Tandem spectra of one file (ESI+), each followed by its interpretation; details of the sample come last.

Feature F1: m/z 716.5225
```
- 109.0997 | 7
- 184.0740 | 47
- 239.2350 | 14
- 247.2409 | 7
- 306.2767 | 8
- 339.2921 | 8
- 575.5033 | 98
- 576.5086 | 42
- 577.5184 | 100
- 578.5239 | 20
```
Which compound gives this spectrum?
The ion is C39H75NO8P+. Class: Glycerophospholipids. Retention 10.1 min.
Assigned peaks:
  184.0740 C5H15NO4P+
  239.2350 C16H31O+
  247.2409 C18H31+
  306.2767 C20H36NO+
  575.5033 C37H67O4+ (loss of C2H8NO4P)
  577.5184 C37H69O4+ (loss of C2H6NO4P)

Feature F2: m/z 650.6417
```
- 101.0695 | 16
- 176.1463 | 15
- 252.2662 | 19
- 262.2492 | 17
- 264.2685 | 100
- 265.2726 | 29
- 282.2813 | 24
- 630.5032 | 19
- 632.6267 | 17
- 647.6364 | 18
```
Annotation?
Head-group and chain ions give ceramide: Cer 18:1;O2/24:0, C42H83NO3, [M+H]+. Double-bond positions are not determined. Retention 11.1 min.
Assigned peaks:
  264.2685 C18H34N+

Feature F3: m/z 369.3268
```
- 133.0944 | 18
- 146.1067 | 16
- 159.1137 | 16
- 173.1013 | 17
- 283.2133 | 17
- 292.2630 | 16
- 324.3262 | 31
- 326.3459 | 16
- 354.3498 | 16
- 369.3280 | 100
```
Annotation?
Unknown. Retention 11.4 min.

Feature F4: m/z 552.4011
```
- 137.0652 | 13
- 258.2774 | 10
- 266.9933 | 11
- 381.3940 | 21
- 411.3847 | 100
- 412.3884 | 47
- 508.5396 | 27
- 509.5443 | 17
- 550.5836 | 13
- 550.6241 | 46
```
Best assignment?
Fragments are those of a lysophosphatidylethanolamine. Mass fits LPE 23:0, C28H58NO7P, as [M+H]+. Retention 9.3 min.
Assigned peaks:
  258.2774 C16H36NO+
  411.3847 C26H51O3+ (loss of C2H8NO4P)

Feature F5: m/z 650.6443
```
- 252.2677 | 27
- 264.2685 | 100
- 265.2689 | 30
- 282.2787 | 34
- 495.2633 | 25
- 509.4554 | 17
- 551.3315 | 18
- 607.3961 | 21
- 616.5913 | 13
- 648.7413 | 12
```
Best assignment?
Lipid: Cer 18:1;O2/24:0 (C42H83NO3, [M+H]+). Retention 12.0 min.
Assigned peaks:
  252.2677 C17H34N+
  264.2685 C18H34N+
  282.2787 C18H36NO+

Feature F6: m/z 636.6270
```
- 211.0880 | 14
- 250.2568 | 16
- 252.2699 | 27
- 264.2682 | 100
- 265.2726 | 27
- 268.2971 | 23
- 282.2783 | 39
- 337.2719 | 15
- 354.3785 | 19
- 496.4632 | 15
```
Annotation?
Head-group and chain ions give ceramide: Cer 18:1;O2/23:0, C41H81NO3, [M+H]+. Retention 11.3 min.
Assigned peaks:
  252.2699 C17H34N+
  264.2682 C18H34N+
  282.2783 C18H36NO+
  337.2719 C21H37O3+

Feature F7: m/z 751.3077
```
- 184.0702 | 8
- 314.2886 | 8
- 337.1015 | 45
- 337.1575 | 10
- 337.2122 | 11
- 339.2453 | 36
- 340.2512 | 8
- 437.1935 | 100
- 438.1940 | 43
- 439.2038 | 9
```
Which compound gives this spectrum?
Not annotated. Retention 6.5 min.

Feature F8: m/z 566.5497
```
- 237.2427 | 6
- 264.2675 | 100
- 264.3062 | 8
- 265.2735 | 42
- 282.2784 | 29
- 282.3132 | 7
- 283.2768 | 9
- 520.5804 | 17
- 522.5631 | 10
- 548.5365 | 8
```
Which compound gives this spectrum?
Cer 18:1;O2/18:0, C36H71NO3, [M+H]+; ceramide by its class-specific fragments. Retention 11.8 min.
Assigned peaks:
  264.2675 C18H34N+
  282.2784 C18H36NO+
  522.5631 C35H72NO+ (loss of CO2)
  548.5365 C36H70NO2+ (loss of H2O)

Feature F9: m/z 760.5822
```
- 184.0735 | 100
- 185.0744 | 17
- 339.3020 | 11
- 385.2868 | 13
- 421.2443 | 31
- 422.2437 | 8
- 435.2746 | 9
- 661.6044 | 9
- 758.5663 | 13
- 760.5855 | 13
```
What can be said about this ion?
[M+H]+ of PC 34:1, C42H82NO8P (rule-based lipid annotation). Retention 7.2 min.
Assigned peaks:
  184.0735 C5H15NO4P+
  339.3020 C25H39+
  760.5855 C42H83NO8P+ (precursor)

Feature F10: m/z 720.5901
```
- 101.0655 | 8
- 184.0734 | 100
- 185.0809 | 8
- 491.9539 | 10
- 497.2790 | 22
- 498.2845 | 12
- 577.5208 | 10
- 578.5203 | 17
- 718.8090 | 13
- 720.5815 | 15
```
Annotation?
[M+H]+ of PC O-32:0, C40H82NO7P (rule-based lipid annotation). Only the total of carbons and double bonds is known. Retention 11.6 min.
Assigned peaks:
  184.0734 C5H15NO4P+
  185.0809 C9H13O4+
  577.5208 C37H69O4+ (loss of C3H14NO3P)
  720.5815 C40H83NO7P+ (precursor)

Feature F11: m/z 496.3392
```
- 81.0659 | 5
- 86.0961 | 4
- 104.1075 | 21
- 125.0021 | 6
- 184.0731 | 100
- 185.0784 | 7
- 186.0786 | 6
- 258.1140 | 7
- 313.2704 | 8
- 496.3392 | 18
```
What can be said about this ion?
Lipid: LPC 16:0 (C24H50NO7P, [M+H]+). Retention 6.8 min.
Assigned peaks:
  86.0961 C5H12N+
  104.1075 C5H14NO+
  184.0731 C5H15NO4P+
  496.3392 C24H51NO7P+ (precursor)

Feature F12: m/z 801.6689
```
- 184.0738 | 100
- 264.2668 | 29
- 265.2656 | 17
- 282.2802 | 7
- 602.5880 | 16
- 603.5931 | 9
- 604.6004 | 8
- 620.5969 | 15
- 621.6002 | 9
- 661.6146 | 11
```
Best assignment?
No annotation. Retention 7.9 min.

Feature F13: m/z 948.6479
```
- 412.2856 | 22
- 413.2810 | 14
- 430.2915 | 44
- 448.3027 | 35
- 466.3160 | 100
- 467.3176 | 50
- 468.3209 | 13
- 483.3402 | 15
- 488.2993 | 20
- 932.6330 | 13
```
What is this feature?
The ion is C52H90N3O12+. This ion alone may not settle the call. Retention 5.0 min.
Assigned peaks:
  412.2856 C26H38NO3+
  430.2915 C21H40N3O6+
  466.3160 C26H44NO6+
  483.3402 C26H47N2O6+
  932.6330 C52H88N2O12+•

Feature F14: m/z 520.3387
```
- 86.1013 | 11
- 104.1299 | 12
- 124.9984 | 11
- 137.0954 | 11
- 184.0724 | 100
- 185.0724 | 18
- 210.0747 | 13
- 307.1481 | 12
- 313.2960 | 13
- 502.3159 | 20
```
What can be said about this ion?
[M+H]+ of LPC 18:2, C26H50NO7P (rule-based lipid annotation). Retention 6.4 min.
Assigned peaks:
  137.0954 C9H13O+
  184.0724 C5H15NO4P+
  210.0747 C10H12NO4+

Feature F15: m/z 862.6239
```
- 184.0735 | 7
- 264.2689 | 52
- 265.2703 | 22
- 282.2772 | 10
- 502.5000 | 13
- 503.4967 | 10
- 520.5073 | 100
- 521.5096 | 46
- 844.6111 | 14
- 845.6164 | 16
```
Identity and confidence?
Hex2Cer 18:1;O2/16:0, C46H87NO13, [M+H]+ (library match). Double-bond positions are not determined. (dihexosylceramide). Retention 10.6 min.
Assigned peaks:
  264.2689 C18H34N+
  282.2772 C18H36NO+
  502.5000 C34H64NO+
  520.5073 C34H66NO2+
  845.6164 C46H87NO12+•

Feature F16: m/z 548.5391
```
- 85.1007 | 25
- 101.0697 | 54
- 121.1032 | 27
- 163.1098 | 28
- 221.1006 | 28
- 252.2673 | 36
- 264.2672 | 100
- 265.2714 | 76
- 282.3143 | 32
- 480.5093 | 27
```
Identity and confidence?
ceramide; Cer 18:1;O2/18:0; C36H71NO3; [M+H-H2O]+. Retention 12.0 min.
Assigned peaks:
  85.1007 C6H13+
  252.2673 C17H34N+
  264.2672 C18H34N+
  282.3143 C19H40N+

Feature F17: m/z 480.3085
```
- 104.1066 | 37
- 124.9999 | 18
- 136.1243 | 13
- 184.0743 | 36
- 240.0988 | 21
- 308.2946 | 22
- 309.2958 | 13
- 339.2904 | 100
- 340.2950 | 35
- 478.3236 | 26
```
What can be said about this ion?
The ion is C23H47NO7P+. Class: Glycerophospholipids. Retention 6.9 min.
Assigned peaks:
  104.1066 C5H14NO+
  124.9999 C2H6O4P+
  240.0988 C8H19NO5P+
  308.2946 C20H38NO+ (loss of C3H9O6P)
  339.2904 C21H39O3+ (loss of C2H8NO4P)

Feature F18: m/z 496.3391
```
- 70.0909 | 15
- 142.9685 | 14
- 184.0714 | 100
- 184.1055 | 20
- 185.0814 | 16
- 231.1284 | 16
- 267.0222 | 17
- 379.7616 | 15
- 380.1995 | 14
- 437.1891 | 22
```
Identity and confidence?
[M+H]+ of LPC 16:0, C24H50NO7P (rule-based lipid annotation). Retention 6.4 min.
Assigned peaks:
  185.0814 C9H13O4+

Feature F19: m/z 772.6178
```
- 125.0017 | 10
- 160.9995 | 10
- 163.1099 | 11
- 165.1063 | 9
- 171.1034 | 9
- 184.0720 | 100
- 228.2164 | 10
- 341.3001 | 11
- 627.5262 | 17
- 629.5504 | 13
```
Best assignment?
Level 3: PC O-36:2 | C44H86NO7P | [M+H]+. Retention 11.9 min.
Assigned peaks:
  160.9995 C5H6O4P+
  184.0720 C5H15NO4P+
  629.5504 C41H73O4+ (loss of C3H14NO3P)

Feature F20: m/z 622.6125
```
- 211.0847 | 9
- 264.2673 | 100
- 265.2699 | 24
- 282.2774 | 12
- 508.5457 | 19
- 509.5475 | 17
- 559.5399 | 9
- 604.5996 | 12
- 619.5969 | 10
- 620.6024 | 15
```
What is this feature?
Head-group and chain ions give ceramide: Cer 18:1;O2/22:0, C40H79NO3, [M+H]+. Retention 13.1 min.
Assigned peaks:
  264.2673 C18H34N+
  282.2774 C18H36NO+
  508.5457 C34H70NO+ (loss of C6H10O2)
  604.5996 C40H78NO2+ (loss of H2O)

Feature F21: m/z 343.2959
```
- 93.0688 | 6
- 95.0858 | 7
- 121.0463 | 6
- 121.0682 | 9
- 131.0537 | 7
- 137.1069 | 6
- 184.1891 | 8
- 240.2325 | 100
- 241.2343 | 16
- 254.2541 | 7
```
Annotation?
The ion is C19H39N2O3+. Class: Carboxylic acids and derivatives. Retention 5.5 min.
Assigned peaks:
  93.0688 C7H9+
  95.0858 C7H11+
  137.1069 C8H13N2+
  240.2325 C15H30NO+ (loss of C4H9NO2)

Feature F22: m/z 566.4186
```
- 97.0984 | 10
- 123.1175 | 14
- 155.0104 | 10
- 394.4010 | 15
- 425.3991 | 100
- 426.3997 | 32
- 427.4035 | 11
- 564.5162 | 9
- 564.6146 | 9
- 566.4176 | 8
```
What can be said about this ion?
[M+H]+ of LPE 24:0, C29H60NO7P (rule-based lipid annotation). The spectrum gives chain length, not branching or attachment site. Retention 9.9 min.
Assigned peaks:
  123.1175 C9H15+
  155.0104 C3H8O5P+
  425.3991 C27H53O3+ (loss of C2H8NO4P)
  566.4176 C29H61NO7P+ (precursor)

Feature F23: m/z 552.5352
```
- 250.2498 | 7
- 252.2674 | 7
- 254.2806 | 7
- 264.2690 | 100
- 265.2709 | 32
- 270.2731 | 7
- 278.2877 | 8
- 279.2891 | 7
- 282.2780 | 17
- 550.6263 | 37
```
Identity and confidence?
Head-group and chain ions give ceramide: Cer 18:1;O2/17:0, C35H69NO3, [M+H]+. Retention 10.5 min.
Assigned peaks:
  252.2674 C17H34N+
  264.2690 C18H34N+
  282.2780 C18H36NO+

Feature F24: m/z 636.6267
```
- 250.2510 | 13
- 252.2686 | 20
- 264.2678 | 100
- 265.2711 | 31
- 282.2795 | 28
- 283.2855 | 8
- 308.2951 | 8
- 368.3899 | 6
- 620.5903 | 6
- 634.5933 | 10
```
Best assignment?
Cer 18:1;O2/23:0, C41H81NO3, [M+H]+; ceramide by its class-specific fragments. Retention 12.0 min.
Assigned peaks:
  250.2510 C17H32N+
  252.2686 C17H34N+
  264.2678 C18H34N+
  282.2795 C18H36NO+
  308.2951 C20H38NO+
  368.3899 C24H50NO+

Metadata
Organism listed for the study: Pseudomonas aeruginosa group
Instrument: maXis
Setting: pH 8
Health: cystic fibrosis
Material: sputum culture in artificial CF medium
Data set: WinCF pH Experiments
Accession: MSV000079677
